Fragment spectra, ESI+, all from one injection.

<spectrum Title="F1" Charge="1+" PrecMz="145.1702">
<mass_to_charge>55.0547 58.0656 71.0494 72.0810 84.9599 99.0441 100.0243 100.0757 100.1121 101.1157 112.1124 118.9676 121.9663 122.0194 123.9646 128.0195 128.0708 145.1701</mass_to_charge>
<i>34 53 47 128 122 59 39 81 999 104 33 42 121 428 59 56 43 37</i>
<ann>"" "C3H8N+ loss of C5H13N" "" "C4H10N+ loss of C4H11N" "" "" "" "" "C6H14N+ loss of C2H7N" "" "" "" "" "" "" "" "" "precursor"</ann>
</spectrum>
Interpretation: Likely formula C8H20N2 ([M+H]+, ion C8H21N2+). It comes off at 130 s.

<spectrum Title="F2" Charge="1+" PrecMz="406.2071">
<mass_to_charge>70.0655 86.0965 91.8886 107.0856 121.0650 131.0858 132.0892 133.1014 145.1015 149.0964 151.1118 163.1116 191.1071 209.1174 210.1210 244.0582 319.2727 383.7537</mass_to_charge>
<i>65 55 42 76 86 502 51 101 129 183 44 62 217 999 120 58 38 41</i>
<ann>"" "" "" "C8H11+" "C8H9O+" "C10H11+" "" "C10H13+" "C11H13+" "C10H13O+" "C10H15O+" "C11H15O+" "C12H15O2+" "C12H17O3+ loss of C6H15NO6" "" "" "" ""</ann>
</spectrum>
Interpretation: Likely formula C18H28O9 ([M+NH4]+, ion C18H32NO9+). It comes off at 132 s.
Possible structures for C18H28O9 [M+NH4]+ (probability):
  CC=CC(CC1C(=O)CCC1CC(=O)O)OC1OC(CO)C(O)C(O)C1O, p=0.14
  beta-Glucopyranosyl-11-hydroxyjasmonic acid, CC(C=CCC1C(=O)CCC1CC(=O)O)OC1OC(CO)C(O)C(O)C1O, p=0.14
  O=C(O)CC1CCC(=O)C1CCC=CCOC1OC(CO)C(O)C(O)C1O, p=0.09
  O=C(O)CC1CCC(=O)C1CC=CCCOC1C(CO)OC(O)C(O)C1O, p=0.05
  something else, p=0.58

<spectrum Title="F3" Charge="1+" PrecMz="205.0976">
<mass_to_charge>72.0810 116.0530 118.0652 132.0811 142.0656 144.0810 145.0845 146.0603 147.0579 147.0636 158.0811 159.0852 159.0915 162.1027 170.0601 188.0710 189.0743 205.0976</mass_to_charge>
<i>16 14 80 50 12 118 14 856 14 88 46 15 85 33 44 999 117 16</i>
<ann>"" "" "C8H8N+ loss of C3H5NO2" "C9H10N+ loss of C2H3NO2" "C10H8N+ loss of CH5NO2" "C10H10N+ loss of CH3NO2" "" "C9H8NO+ loss of C2H5NO" "" "" "" "" "C10H11N2+ loss of CH2O2" "" "C11H8NO+ loss of H2O + NH3" "C11H10NO2+ loss of NH3" "" "precursor"</ann>
</spectrum>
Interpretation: Putatively Tryptophan (C11H12N2O2, [M+H]+): c1[nH]c2ccccc2c1CC(N)C(=O)O The isomer O=C(O)CNCc1c[nH]c2ccccc12 fits about as well. It comes off at 58 s.

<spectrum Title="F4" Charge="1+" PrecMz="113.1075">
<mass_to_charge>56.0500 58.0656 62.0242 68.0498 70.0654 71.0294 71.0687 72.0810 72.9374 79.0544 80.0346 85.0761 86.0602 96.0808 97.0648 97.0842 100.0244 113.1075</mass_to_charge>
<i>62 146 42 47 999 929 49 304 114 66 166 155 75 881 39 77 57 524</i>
<ann>"C3H6N+ loss of C3H7N" "C3H8N+ loss of C3H5N" "" "C4H6N+ loss of C2H7N" "C4H8N+ loss of C2H5N" "" "" "C4H10N+ loss of C2H3N" "" "" "" "C4H9N2+ loss of C2H4" "" "C6H10N+ loss of NH3" "" "" "" "precursor"</ann>
</spectrum>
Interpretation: The ion is C6H13N2+. It comes off at 241 s.

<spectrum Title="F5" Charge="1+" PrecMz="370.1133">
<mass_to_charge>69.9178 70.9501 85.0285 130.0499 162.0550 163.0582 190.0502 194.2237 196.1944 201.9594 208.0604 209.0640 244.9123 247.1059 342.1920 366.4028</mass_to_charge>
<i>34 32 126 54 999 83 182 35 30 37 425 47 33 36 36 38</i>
<ann>"" "" "C4H5O2+" "C5H8NO3+" "C9H8NO2+" "" "C10H8NO3+ loss of C6H12O6" "" "" "" "C10H10NO4+ loss of C6H10O5" "" "" "" "" ""</ann>
</spectrum>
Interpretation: Likely formula C16H19NO9 ([M+H]+, ion C16H20NO9+). It comes off at 92 s.
Possible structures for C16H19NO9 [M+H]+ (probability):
  7-hydroxy-2-oxindole-3-acetic acid beta-glucoside, O=C(O)CC1C(=O)Nc2c(OC3OC(CO)C(O)C(O)C3O)cccc21, p=0.14
  something else, p=0.86

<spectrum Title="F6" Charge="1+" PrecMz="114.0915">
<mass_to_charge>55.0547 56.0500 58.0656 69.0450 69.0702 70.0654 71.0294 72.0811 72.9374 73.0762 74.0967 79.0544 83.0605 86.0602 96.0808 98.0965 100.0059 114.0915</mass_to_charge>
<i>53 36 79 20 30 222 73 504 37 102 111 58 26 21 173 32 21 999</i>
<ann>"C4H7+ loss of C2H5NO" "C3H6N+ loss of C3H6O" "C3H8N+ loss of C3H4O" "" "C5H9+ loss of CH3NO" "C4H8N+ loss of C2H4O" "" "C4H10N+ loss of C2H2O" "" "" "" "C6H7+ loss of H2O + NH3" "" "C4H8NO+ loss of C2H4" "C6H10N+ loss of H2O" "" "" "precursor"</ann>
</spectrum>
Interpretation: The ion is C6H12NO+. It comes off at 385 s.

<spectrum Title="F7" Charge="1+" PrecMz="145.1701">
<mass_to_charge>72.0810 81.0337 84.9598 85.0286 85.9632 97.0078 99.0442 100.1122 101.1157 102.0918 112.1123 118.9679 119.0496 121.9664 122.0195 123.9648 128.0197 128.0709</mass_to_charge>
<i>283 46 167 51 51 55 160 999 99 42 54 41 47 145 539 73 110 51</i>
<ann>"C4H10N+ loss of C4H11N" "" "" "" "" "" "" "C6H14N+ loss of C2H7N" "" "" "" "" "" "" "" "" "" ""</ann>
</spectrum>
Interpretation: Likely formula C8H20N2 ([M+H]+, ion C8H21N2+). Class: Organonitrogen compounds. It comes off at 93 s.

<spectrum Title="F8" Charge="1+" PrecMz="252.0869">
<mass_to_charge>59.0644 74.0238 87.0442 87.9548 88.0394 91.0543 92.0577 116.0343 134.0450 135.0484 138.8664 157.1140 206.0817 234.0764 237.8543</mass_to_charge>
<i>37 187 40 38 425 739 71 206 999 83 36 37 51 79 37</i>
<ann>"" "C2H4NO2+ loss of C10H10O3" "" "" "C3H6NO2+ loss of C9H8O3" "C7H7+ benzyl/tropylium" "" "C4H6NO3+ loss of C8H8O2" "C4H8NO4+ (piece *NC(CC(=O)O)C(=O)O)" "" "" "" "C11H12NO3+ loss of CH2O2" "C12H12NO4+ loss of H2O" ""</ann>
</spectrum>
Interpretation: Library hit: Phenylacetylaspartic acid; C12H13NO5; [M+H]+; O=C(O)CC(NC(=O)Cc1ccccc1)C(=O)O. It comes off at 134 s.

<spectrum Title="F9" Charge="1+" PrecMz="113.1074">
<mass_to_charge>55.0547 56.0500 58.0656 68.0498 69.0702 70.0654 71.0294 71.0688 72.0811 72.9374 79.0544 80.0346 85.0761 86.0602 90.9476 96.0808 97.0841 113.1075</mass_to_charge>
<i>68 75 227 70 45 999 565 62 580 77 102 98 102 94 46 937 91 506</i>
<ann>"C4H7+ loss of C2H6N2" "C3H6N+ loss of C3H7N" "C3H8N+ loss of C3H5N" "C4H6N+ loss of C2H7N" "C5H9+ loss of CH4N2" "C4H8N+ loss of C2H5N" "" "" "C4H10N+ loss of C2H3N" "" "" "" "C4H9N2+ loss of C2H4" "" "" "C6H10N+ loss of NH3" "" "precursor"</ann>
</spectrum>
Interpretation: The ion is C6H13N2+. It comes off at 272 s.

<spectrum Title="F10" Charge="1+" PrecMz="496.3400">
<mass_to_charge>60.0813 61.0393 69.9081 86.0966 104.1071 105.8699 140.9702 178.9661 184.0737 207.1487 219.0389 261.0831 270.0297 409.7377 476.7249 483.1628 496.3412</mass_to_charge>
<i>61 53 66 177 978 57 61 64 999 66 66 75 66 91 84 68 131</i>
<ann>"C3H10N+" "" "" "C5H12N+" "C5H14NO+" "" "" "" "C5H15NO4P+" "" "" "" "" "" "" "" "precursor"</ann>
</spectrum>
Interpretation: LPC 16:0, C24H50NO7P, [M+H]+; lysophosphatidylcholine by its class-specific fragments. It comes off at 331 s.

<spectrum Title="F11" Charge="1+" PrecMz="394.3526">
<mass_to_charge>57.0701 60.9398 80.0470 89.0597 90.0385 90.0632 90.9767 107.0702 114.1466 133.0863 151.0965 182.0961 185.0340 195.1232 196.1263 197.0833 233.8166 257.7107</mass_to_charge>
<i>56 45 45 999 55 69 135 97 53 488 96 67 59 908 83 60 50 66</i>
<ann>"C4H9+" "" "" "" "" "" "" "C4H11O3+" "" "" "C6H15O4+" "" "" "C8H19O5+ loss of C13H29N" "" "" "" ""</ann>
</spectrum>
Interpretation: Likely formula C21H44O5 ([M+NH4]+, ion C21H48NO5+). Class: Organooxygen compounds. It comes off at 386 s.
Possible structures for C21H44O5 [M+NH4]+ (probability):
  2-[2-[2-(2-tridecoxyethoxy)ethoxy]ethoxy]ethanol, CCCCCCCCCCCCCOCCOCCOCCOCCO, p=0.13
  2-[2-[2-(2-tridecan-7-yloxyethoxy)ethoxy]ethoxy]ethanol, CCCCCCC(CCCCCC)OCCOCCOCCOCCO, p=0.06
  CCCCCCCCCCCC(C)OCCOCCOCCOCCO (in silico), p=0.04
  something else, p=0.77

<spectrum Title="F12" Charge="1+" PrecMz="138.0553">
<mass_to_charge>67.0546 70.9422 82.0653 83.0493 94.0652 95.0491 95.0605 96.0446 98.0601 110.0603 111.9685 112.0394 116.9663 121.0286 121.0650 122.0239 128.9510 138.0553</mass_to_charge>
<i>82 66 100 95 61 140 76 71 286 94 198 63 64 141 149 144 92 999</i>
<ann>"C5H7+ loss of C2HNO2" "" "C5H8N+ loss of C2O2" "C5H7O+ loss of C2HNO" "C6H8N+ loss of CO2" "C6H7O+ loss of HNCO" "" "C5H6NO+ loss of C2H2O" "" "C6H8NO+ loss of CO" "" "C5H6NO2+ loss of C2H2" "" "C7H5O2+ loss of NH3" "" "C6H4NO2+ loss of CH4" "" "precursor"</ann>
</spectrum>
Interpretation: The ion is C7H8NO2+. It comes off at 32 s.

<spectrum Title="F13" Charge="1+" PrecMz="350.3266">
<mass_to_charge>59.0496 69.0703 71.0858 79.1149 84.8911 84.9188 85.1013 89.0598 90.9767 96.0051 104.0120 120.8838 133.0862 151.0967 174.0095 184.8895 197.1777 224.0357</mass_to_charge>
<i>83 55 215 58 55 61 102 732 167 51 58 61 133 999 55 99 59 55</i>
<ann>"C3H7O+" "C5H9+" "C5H11+" "" "" "" "C6H13+" "" "" "" "" "" "" "C6H15O4+ loss of C13H29N" "" "" "" ""</ann>
</spectrum>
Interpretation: Likely formula C19H40O4 ([M+NH4]+, ion C19H44NO4+). It comes off at 388 s.
Possible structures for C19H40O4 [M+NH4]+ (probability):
  2-[2-(2-tridecoxyethoxy)ethoxy]ethanol, CCCCCCCCCCCCCOCCOCCOCCO, p=0.50
  2-[2-(2-tridecan-2-yloxyethoxy)ethoxy]ethanol, CCCCCCCCCCCC(C)OCCOCCOCCO, p=0.09
  something else, p=0.41

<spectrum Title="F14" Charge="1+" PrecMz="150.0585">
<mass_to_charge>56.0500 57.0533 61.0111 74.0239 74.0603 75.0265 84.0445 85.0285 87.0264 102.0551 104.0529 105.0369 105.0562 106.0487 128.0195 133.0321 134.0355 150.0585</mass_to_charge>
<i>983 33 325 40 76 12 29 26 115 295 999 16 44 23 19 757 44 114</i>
<ann>"C3H6N+ loss of C2H6O2S" "" "C2H5S+ loss of C3H7NO2" "C2H4NO2+ loss of C3H8S" "C3H8NO+ loss of C2H4OS" "" "C4H6NO+ loss of CH6OS" "C4H5O2+ loss of CH7NS" "C4H7S+ loss of CH5NO2" "C4H8NO2+ loss of CH4S" "C4H10NS+ loss of CH2O2" "C4H9OS+ loss of CH3NO" "" "" "" "C5H9O2S+ loss of NH3" "" "precursor"</ann>
</spectrum>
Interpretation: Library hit: Methionine; C5H11NO2S; [M+H]+; CSCCC(N)C(=O)O. It comes off at 17 s.

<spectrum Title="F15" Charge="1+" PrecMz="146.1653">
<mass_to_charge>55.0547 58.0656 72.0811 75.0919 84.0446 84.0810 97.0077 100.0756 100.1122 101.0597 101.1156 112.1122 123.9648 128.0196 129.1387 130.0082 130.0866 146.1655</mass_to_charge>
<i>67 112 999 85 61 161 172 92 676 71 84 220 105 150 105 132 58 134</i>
<ann>"C4H7+ loss of C3H13N3" "C3H8N+ loss of C4H12N2" "C4H10N+ (piece *CCCCN)" "C3H11N2+ loss of C4H9N" "" "" "" "" "C6H14N+ loss of CH6N2" "" "" "" "" "" "C7H17N2+ loss of NH3" "" "" "precursor"</ann>
</spectrum>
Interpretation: [M+H]+ of C7H19N3: spermidine, NCCCCNCCCN. It comes off at 54 s.
Possible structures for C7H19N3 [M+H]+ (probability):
  spermidine, NCCCCNCCCN, p=0.92
  something else, p=0.08

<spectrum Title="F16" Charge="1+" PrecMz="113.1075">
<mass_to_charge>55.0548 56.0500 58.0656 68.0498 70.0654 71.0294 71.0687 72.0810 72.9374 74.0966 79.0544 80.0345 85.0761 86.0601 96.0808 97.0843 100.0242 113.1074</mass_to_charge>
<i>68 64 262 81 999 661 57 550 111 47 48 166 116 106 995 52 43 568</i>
<ann>"C4H7+ loss of C2H6N2" "C3H6N+ loss of C3H7N" "C3H8N+ loss of C3H5N" "C4H6N+ loss of C2H7N" "C4H8N+ loss of C2H5N" "" "" "C4H10N+ loss of C2H3N" "" "C4H12N+ loss of C2HN" "" "" "C4H9N2+ loss of C2H4" "" "C6H10N+ loss of NH3" "" "" "precursor"</ann>
</spectrum>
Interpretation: The ion is C6H13N2+. It comes off at 283 s.

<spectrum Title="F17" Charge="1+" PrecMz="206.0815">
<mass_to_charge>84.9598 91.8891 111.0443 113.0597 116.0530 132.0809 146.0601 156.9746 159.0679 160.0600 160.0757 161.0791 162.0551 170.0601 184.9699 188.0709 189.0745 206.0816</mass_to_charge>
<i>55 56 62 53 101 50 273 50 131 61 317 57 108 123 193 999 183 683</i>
<ann>"" "" "C6H7O2+ loss of C5H5NO" "C6H9O2+ loss of C5H3NO" "" "C9H10N+ loss of C2H2O3" "C9H8NO+ loss of C2H4O2" "" "C10H9NO+•" "" "C10H10NO+ loss of CH2O2" "" "C9H8NO2+ loss of C2H4O" "C11H8NO+ loss of 2 H2O" "" "C11H10NO2+ loss of H2O" "" "precursor"</ann>
</spectrum>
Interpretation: Likely formula C11H11NO3 ([M+H]+, ion C11H12NO3+). It comes off at 48 s.

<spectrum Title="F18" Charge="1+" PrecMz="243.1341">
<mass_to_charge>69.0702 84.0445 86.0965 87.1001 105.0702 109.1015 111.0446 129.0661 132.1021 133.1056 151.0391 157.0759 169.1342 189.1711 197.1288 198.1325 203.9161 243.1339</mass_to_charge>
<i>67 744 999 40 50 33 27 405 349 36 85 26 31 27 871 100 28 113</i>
<ann>"C5H9+ loss of C6H10N2O4" "C4H6NO+ loss of C7H13NO3" "C5H12N+ loss of C6H7NO4" "" "C8H9+ loss of C3H10N2O4" "" "" "C5H9N2O2+ loss of C6H10O2" "C6H14NO2+ loss of C5H5NO2" "" "C8H7O3+ loss of C3H12N2O" "" "" "" "C10H17N2O2+ loss of CH2O2" "" "" "precursor"</ann>
</spectrum>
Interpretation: Likely formula C11H18N2O4 ([M+H]+, ion C11H19N2O4+). Class: Carboxylic acids and derivatives. It comes off at 131 s.
Possible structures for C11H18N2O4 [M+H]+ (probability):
  3-(5-butan-2-yl-3,6-dioxopiperazin-2-yl)propanoic acid, CCC(C)C1NC(=O)C(CCC(=O)O)NC1=O, p=0.07
  PyroglutamylIsoleucine, CCC(C)C(NC(=O)C1CCC(=O)N1)C(=O)O, p=0.06
  Pyroglutamylleucine, CC(C)CC(NC(=O)C1CCC(=O)N1)C(=O)O, p=0.05
  something else, p=0.82

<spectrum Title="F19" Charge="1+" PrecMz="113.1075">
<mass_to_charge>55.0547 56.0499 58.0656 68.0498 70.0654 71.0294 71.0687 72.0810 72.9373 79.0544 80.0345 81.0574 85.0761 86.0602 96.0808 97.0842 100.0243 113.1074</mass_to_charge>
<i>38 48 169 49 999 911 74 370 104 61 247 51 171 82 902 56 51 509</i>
<ann>"" "C3H6N+ loss of C3H7N" "C3H8N+ loss of C3H5N" "C4H6N+ loss of C2H7N" "C4H8N+ loss of C2H5N" "" "" "C4H10N+ loss of C2H3N" "" "" "" "" "C4H9N2+ loss of C2H4" "" "C6H10N+ loss of NH3" "" "" "precursor"</ann>
</spectrum>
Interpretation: The ion is C6H13N2+. It comes off at 231 s.

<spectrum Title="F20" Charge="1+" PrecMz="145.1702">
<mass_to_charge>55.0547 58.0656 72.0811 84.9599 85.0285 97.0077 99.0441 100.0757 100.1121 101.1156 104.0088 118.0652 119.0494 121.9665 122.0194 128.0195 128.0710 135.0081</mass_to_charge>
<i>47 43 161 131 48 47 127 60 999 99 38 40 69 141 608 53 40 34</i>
<ann>"C4H7+ loss of C4H14N2" "C3H8N+ loss of C5H13N" "C4H10N+ loss of C4H11N" "" "" "" "" "" "C6H14N+ loss of C2H7N" "" "" "" "" "" "" "" "" ""</ann>
</spectrum>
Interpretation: Likely formula C8H20N2 ([M+H]+, ion C8H21N2+). It comes off at 118 s.

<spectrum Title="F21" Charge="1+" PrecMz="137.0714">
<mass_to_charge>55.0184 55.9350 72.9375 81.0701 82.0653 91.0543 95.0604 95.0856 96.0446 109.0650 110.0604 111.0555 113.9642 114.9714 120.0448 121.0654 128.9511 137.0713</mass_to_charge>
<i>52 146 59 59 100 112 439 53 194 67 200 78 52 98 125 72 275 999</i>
<ann>"C3H3O+ loss of C4H6N2" "" "" "C6H9+ loss of CN2O" "C5H8N+ loss of C2HNO" "" "C5H7N2+ loss of C2H2O" "" "C5H6NO+ loss of C2H3N" "" "C6H8NO+ loss of HCN" "C5H7N2O+ loss of C2H2" "" "" "C7H6NO+ loss of NH3" "" "" "precursor"</ann>
</spectrum>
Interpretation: The ion is C7H9N2O+. It comes off at 71 s.

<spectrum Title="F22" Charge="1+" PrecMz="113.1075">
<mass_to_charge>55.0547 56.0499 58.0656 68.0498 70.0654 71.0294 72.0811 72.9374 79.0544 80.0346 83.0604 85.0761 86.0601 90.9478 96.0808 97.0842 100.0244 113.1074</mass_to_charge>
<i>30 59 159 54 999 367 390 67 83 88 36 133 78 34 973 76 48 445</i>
<ann>"" "C3H6N+ loss of C3H7N" "C3H8N+ loss of C3H5N" "C4H6N+ loss of C2H7N" "C4H8N+ loss of C2H5N" "" "C4H10N+ loss of C2H3N" "" "" "" "" "C4H9N2+ loss of C2H4" "" "" "C6H10N+ loss of NH3" "" "" "precursor"</ann>
</spectrum>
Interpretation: The ion is C6H13N2+. It comes off at 251 s.

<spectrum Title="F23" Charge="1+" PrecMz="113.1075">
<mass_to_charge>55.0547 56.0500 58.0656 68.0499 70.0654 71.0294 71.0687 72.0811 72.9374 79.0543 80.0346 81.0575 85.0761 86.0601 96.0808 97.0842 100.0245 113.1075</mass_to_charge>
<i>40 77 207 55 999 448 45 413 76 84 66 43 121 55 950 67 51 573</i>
<ann>"C4H7+ loss of C2H6N2" "C3H6N+ loss of C3H7N" "C3H8N+ loss of C3H5N" "C4H6N+ loss of C2H7N" "C4H8N+ loss of C2H5N" "" "" "C4H10N+ loss of C2H3N" "" "" "" "" "C4H9N2+ loss of C2H4" "" "C6H10N+ loss of NH3" "" "" "precursor"</ann>
</spectrum>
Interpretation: The ion is C6H13N2+. It comes off at 262 s.

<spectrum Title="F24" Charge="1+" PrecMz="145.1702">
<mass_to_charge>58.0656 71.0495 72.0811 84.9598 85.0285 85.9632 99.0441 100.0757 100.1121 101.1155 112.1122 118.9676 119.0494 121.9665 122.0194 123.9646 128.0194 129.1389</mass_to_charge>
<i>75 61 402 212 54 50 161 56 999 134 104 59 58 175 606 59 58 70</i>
<ann>"C3H8N+ loss of C5H13N" "" "C4H10N+ loss of C4H11N" "" "" "" "" "" "C6H14N+ loss of C2H7N" "" "" "" "" "" "" "" "" "C7H17N2+ loss of CH4"</ann>
</spectrum>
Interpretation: Likely formula C8H20N2 ([M+H]+, ion C8H21N2+). Class: Organonitrogen compounds. It comes off at 80 s.

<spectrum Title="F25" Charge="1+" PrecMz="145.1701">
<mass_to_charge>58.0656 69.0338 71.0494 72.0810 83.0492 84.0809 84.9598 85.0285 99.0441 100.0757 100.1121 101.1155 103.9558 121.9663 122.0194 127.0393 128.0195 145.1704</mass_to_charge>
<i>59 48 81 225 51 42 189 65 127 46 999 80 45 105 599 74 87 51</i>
<ann>"C3H8N+ loss of C5H13N" "" "" "C4H10N+ loss of C4H11N" "" "" "" "" "" "" "C6H14N+ loss of C2H7N" "" "" "" "" "" "" "precursor"</ann>
</spectrum>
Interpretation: Likely formula C8H20N2 ([M+H]+, ion C8H21N2+). It comes off at 104 s.

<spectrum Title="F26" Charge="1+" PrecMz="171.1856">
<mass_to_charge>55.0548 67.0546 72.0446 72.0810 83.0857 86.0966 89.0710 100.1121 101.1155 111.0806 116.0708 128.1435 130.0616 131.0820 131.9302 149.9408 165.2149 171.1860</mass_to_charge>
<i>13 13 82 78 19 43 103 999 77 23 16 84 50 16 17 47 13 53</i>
<ann>"" "" "" "C4H10N+ loss of C6H13N" "" "C5H12N+ loss of C5H11N" "" "C6H14N+ loss of C4H9N" "" "" "" "C8H18N+ loss of C2H5N" "" "" "" "" "" "precursor"</ann>
</spectrum>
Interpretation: Likely formula C10H22N2 ([M+H]+, ion C10H23N2+). It comes off at 380 s.

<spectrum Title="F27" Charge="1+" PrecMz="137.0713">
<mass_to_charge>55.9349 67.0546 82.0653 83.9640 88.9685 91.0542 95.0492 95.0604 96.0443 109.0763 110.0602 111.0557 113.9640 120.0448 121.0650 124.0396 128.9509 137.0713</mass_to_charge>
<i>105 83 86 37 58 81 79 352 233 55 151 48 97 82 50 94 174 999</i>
<ann>"" "C5H7+ loss of C2H2N2O" "C5H8N+ loss of C2HNO" "" "" "" "C6H7O+ loss of CH2N2" "C5H7N2+ loss of C2H2O" "C5H6NO+ loss of C2H3N" "C6H9N2+ loss of CO" "C6H8NO+ loss of HCN" "C5H7N2O+ loss of C2H2" "" "C7H6NO+ loss of NH3" "" "" "" "precursor"</ann>
</spectrum>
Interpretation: The ion is C7H9N2O+. It comes off at 103 s.

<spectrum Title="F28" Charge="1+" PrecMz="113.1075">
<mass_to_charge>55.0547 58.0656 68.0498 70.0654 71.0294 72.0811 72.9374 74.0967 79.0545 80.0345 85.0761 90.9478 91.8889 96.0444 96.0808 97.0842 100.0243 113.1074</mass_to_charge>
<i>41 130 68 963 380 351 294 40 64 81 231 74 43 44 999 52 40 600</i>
<ann>"C4H7+ loss of C2H6N2" "C3H8N+ loss of C3H5N" "C4H6N+ loss of C2H7N" "C4H8N+ loss of C2H5N" "" "C4H10N+ loss of C2H3N" "" "" "" "" "C4H9N2+ loss of C2H4" "" "" "" "C6H10N+ loss of NH3" "" "" "precursor"</ann>
</spectrum>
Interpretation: The ion is C6H13N2+. It comes off at 199 s.

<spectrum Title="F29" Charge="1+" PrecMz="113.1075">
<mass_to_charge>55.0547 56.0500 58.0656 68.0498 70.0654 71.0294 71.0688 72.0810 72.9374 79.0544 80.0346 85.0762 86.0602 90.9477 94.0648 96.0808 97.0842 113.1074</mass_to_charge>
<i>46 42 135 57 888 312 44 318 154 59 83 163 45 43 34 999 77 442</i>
<ann>"C4H7+ loss of C2H6N2" "C3H6N+ loss of C3H7N" "C3H8N+ loss of C3H5N" "C4H6N+ loss of C2H7N" "C4H8N+ loss of C2H5N" "" "" "C4H10N+ loss of C2H3N" "" "" "" "C4H9N2+ loss of C2H4" "" "" "" "C6H10N+ loss of NH3" "" "precursor"</ann>
</spectrum>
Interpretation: The ion is C6H13N2+. It comes off at 220 s.

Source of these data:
Source: Mus musculus
MS platform: Q Exactive
This injection: blank or medium control
Study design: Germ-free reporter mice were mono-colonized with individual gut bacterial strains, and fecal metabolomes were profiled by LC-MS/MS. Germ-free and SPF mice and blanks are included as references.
Sample: material: feces
Study: Mono-Colonized GF Reporter Mice
MassIVE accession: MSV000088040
